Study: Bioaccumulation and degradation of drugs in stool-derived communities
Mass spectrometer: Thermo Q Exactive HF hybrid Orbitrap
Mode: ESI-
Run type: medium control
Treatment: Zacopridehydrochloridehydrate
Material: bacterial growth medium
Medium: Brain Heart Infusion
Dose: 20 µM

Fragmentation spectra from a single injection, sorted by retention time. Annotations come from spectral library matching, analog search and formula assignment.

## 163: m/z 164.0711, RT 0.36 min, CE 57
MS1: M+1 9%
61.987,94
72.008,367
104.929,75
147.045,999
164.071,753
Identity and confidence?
[M-H]- of C9H11NO2: Phenylalanine, NC(Cc1ccccc1)C(=O)O. Class: Carboxylic acids and derivatives.
Candidates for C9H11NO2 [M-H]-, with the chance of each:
- Phenylalanine, NC(Cc1ccccc1)C(=O)O, p=97%
- something else, p=3%
Peaks:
- 164.071: precursor
- 147.045: C9H7O2- (loss of NH3)
- 72.008: C2H2NO2- (loss of C7H8)

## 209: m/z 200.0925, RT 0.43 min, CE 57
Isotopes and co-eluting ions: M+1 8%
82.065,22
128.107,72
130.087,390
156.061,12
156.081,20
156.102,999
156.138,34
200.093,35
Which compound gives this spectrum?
Ion C9H14NO4-, likely [M-H]- of C9H15NO4; structure open.
Candidates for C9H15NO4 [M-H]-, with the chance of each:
- 4-methyl-2-(2-oxopropanoylamino)pentanoic acid, CC(=O)C(=O)NC(CC(C)C)C(=O)O, p=10%
- something else, p=90%
Peaks:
- 200.093: precursor
- 156.102: C8H14NO2- (loss of CO2)
- 130.087: C6H12NO2- (loss of C3H2O2)
- 128.107: C7H14NO- (loss of C2O3)

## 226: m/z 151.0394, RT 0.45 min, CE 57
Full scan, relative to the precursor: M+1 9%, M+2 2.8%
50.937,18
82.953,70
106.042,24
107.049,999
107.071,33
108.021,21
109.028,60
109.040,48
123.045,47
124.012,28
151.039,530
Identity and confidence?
Ion C8H7O3-, likely [M-H]- of C8H8O3; structure open.
Candidates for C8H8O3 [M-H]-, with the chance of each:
- 4-hydroxyphenylacetic acid, O=C(O)Cc1ccc(O)cc1, p=19%
- Mandelic acid, O=C(O)C(O)c1ccccc1, p=3%
- something else, p=78%
Peaks:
- 151.039: precursor
- 123.045: C7H7O2- (loss of CO)
- 109.028: C6H5O2- (loss of C2H2O)
- 107.049: C7H7O- (loss of CO2)

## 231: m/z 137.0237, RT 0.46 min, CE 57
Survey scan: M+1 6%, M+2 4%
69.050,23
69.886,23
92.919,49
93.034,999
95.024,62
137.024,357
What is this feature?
Ion C7H5O3-, likely [M-H]- of C7H6O3; structure open.
Candidates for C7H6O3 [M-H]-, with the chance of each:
- Salicylic acid, O=C(O)c1ccccc1O, p=49%
- 4-Hydroxybenzoic acid, O=C(O)c1ccc(O)cc1, p=18%
- something else, p=33%
Peaks:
- 137.024: precursor
- 93.034: C6H5O- (loss of CO2)

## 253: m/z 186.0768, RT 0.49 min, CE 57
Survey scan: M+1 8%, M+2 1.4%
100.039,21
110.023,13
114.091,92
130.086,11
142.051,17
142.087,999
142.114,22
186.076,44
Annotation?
Ion C8H12NO4-, likely [M-H]- of C8H13NO4; structure open.
Peaks:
- 186.076: precursor
- 142.087: C7H12NO2- (loss of CO2)
- 114.091: C6H12NO- (loss of C2O3)

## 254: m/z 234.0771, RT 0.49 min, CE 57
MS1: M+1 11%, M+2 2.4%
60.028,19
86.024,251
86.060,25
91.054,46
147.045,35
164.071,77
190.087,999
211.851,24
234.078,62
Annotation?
Ion C12H12NO4-, likely [M-H]- of C12H13NO4; structure open. Class: Carboxylic acids and derivatives.
Candidates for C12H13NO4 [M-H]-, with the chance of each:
- 2-(2-oxopropanoylamino)-3-phenylpropanoic acid, CC(=O)C(=O)NC(Cc1ccccc1)C(=O)O, p=29%
- 2-[[(2S)-oxirane-2-carbonyl]amino]-3-phenylpropanoic acid, O=C(O)C(Cc1ccccc1)NC(=O)C1CO1, p=5%
- 2-(2-carboxyethylideneamino)-3-phenylpropanoic acid, O=C(O)CC=NC(Cc1ccccc1)C(=O)O, p=4%
- something else, p=62%
Peaks:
- 234.078: precursor
- 190.087: C11H12NO2- (loss of CO2)
- 164.071: C9H10NO2- (loss of C3H2O2)
- 91.054: C7H7-
- 86.024: C3H4NO2-

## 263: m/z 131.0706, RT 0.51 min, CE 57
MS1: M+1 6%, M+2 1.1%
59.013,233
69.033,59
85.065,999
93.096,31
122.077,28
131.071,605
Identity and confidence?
Composition C6H11O3-; not identified further.
Peaks:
- 131.071: precursor
- 85.065: C5H9O- (loss of CH2O2)
- 69.033: C4H5O- (loss of C2H6O2)
- 59.013: C2H3O2- (loss of C4H8O)

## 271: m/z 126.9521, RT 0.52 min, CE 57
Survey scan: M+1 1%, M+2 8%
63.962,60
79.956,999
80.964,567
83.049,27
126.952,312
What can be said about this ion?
Ion CH3O3S2-, likely [M-H]- of CH4O3S2; structure open.
Candidates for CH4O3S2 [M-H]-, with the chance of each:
- sulfanylmethanesulfonic acid, O=S(=O)(O)CS, p=38%
- sulfosulfanylmethane, CSS(=O)(=O)O, p=37%
- something else, p=25%
Peaks:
- 126.952: precursor
- 80.964: HO3S- (loss of CH2S)

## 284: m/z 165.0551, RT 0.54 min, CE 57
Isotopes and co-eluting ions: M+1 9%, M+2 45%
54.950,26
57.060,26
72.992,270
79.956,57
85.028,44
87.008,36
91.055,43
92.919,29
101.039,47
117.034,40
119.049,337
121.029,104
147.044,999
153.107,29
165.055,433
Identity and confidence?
[M-H]-, C9H10O3, c1ccc(CC(O)C(=O)O)cc1, 3-phenyllactic acid [level 2]. Belongs to Phenylpropanoic acids.
Peaks:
- 165.055: precursor
- 147.044: C9H7O2- (loss of H2O)
- 119.049: C8H7O- (loss of CH2O2)
- 117.034: C8H5O- (loss of CH4O2)
- 101.039: C8H5- (loss of CH2O2 + H2O)
- 91.055: C7H7- from *Cc1ccccc1
- 72.992: C2HO3- (loss of C7H8)

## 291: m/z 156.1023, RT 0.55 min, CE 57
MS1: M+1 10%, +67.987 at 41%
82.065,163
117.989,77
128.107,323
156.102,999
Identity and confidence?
Composition C8H14NO2-; not identified further.
Peaks:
- 156.102: precursor
- 128.107: C7H14NO- (loss of CO)
- 82.065: C5H8N- (loss of C3H6O2)

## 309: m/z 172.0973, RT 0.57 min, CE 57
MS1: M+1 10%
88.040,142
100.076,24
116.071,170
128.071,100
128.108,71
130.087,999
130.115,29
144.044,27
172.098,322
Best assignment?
Ion C8H14NO3-, likely [M-H]- of C8H15NO3; structure open. Class: Carboxylic acids and derivatives.
Candidates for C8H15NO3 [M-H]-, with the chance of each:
- N-acetyl-l-leucine, CC(=O)NC(CC(C)C)C(=O)O, p=44%
- N-Acetyl-allo-isoleucine, CCC(C)C(NC(C)=O)C(=O)O, p=8%
- something else, p=48%
Peaks:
- 172.098: precursor
- 130.087: C6H12NO2- (loss of C2H2O)
- 128.108: C7H14NO- (loss of CO2)
- 128.071: C6H10NO2- (loss of C2H4O)
- 116.071: C5H10NO2- (loss of C3H4O)
- 88.040: C3H6NO2- (loss of C5H8O)

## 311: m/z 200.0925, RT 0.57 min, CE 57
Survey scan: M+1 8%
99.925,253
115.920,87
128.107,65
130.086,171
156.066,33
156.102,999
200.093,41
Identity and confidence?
Ion C9H14NO4-, likely [M-H]- of C9H15NO4; structure open.
Peaks:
- 200.093: precursor
- 156.102: C8H14NO2- (loss of CO2)
- 130.086: C6H12NO2- (loss of C3H2O2)
- 128.107: C7H14NO- (loss of C2O3)
